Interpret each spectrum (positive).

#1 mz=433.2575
81.070/50.00 "C6H9+"
93.070/49.46 "C7H9+"
95.085/43.60 "C7H11+"
105.070/24.32 "C8H9+"
107.085/39.65 "C8H11+"
109.065/25.98 "C7H9O+"
109.101/24.29 "C8H13+"
119.085/33.08 "C9H11+"
121.101/34.67
133.101/26.78 "C10H13+"
135.117/24.56 "C10H15+"
397.237/28.27 "C25H33O4+ (2 H2O lost)"
415.247/44.87 "C25H35O5+ (H2O lost)"
433.257/100.00 "C25H37O6+ (precursor)"
Annotation: The ion is C25H37O6+. Estimated probability 1.00. Retention time: 4.7 min.

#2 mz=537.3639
58.065/6.20 "C3H8N+"
70.065/20.80 "C4H8N+"
100.112/100.00 "C6H14N+"
182.117/38.70 "C10H16NO2+"
184.133/41.65 "C10H18NO2+"
212.128/75.00 "C11H18NO3+"
213.131/4.65
297.216/4.12 "C16H29N2O3+"
325.211/10.02 "C17H29N2O4+"
382.269/4.64 "C20H36N3O4+"
410.264/4.74 "C21H36N3O5+"
452.311/25.29 "C24H42N3O5+ (C4H7NO lost)"
453.314/4.05
537.364/29.42 "C28H49N4O6+ (precursor)"
Annotation: Likely formula C28H48N4O6 ([M+H]+, ion C28H49N4O6+). Likely class: Peptidomimetics. Estimated probability 0.93. Retention time: 4.7 min.

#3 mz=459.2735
67.054/28.69 "C5H7+"
85.065/100.00 "C5H9O+"
95.049/32.25 "C6H7O+"
113.060/95.26 "C6H9O2+"
189.091/18.86 "C12H13O2+"
281.153/73.97 "C19H21O2+"
311.200/38.35 "C21H27O2+"
365.210/18.92 "C24H29O3+ (C3H10O3 lost)"
383.221/47.39 "C24H31O4+ (C3H8O2 lost)"
405.241/24.19 "C27H33O3+ (3 H2O lost)"
423.252/37.96 "C27H35O4+ (2 H2O lost)"
441.262/99.66 "C27H37O5+ (H2O lost)"
442.266/19.02
459.272/46.31 "C27H39O6+ (precursor)"
Annotation: The ion is C27H39O6+. Estimated probability 1.00. Retention time: 4.8 min.

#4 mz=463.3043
58.065/28.39
85.065/51.37 "C5H9O+"
95.085/20.50 "C7H11+"
113.060/44.73 "C6H9O2+"
240.966/20.97
267.174/33.59
269.190/51.71 "C19H25O+"
285.185/25.93 "C19H25O2+"
297.220/31.54 "C21H29O+"
409.273/43.92 "C27H37O3+ (3 H2O lost)"
427.283/47.80 "C27H39O4+ (2 H2O lost)"
444.281/25.88
445.294/100.00 "C27H41O5+ (H2O lost)"
463.307/21.92 "C27H43O6+ (precursor)"
Annotation: The ion is C27H43O6+. Estimated probability 0.98. Retention time: 4.8 min.

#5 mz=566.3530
70.065/32.79 "C4H8N+"
143.081/37.65 "C6H11N2O2+"
184.133/26.56 "C10H18NO2+"
194.117/100.00 "C11H16NO2+"
197.128/43.70 "C10H17N2O2+"
211.144/37.50 "C11H19N2O2+"
212.128/84.23 "C11H18NO3+"
311.196/49.63 "C16H27N2O4+"
354.238/35.86 "C18H32N3O4+"
425.275/80.32 "C21H37N4O5+"
453.270/50.20 "C22H37N4O6+"
493.337/26.34 "C26H45N4O5+ (C2H3NO2 lost)"
538.359/90.38 "C27H48N5O6+ (CO lost)"
566.353/98.00 "C28H48N5O7+ (precursor)"
Annotation: Likely formula C28H47N5O7 ([M+H]+, ion C28H48N5O7+). Likely class: Peptidomimetics. Estimated probability 0.96. Retention time: 4.8 min.
Chance of each structure for C28H47N5O7 [M+H]+: CCC(C)C1NC(=O)C2CCCN2C(=O)C(CC(C)C)OC(=O)CCNC(=O)C(C)NC(=O)C(C(C)C)NC1=O: 43%; CCC(C)C1NC(=O)C2CCCN2C(=O)C(C(C)CC)OC(=O)CCNC(=O)C(C)NC(=O)C(C(C)C)NC1=O: 5%; other: 52%

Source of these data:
Source: Alternaria
Mass spectrometer: Q Exactive
Study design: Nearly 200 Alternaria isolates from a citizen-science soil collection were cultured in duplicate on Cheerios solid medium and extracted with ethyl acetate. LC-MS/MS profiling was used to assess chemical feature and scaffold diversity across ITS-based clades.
Time: 3 weeks
Method: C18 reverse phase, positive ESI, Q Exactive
Material: fungal culture extract
Extract: ethyl acetate
Title: Chemical and Genetic Fungal Diversity
MassIVE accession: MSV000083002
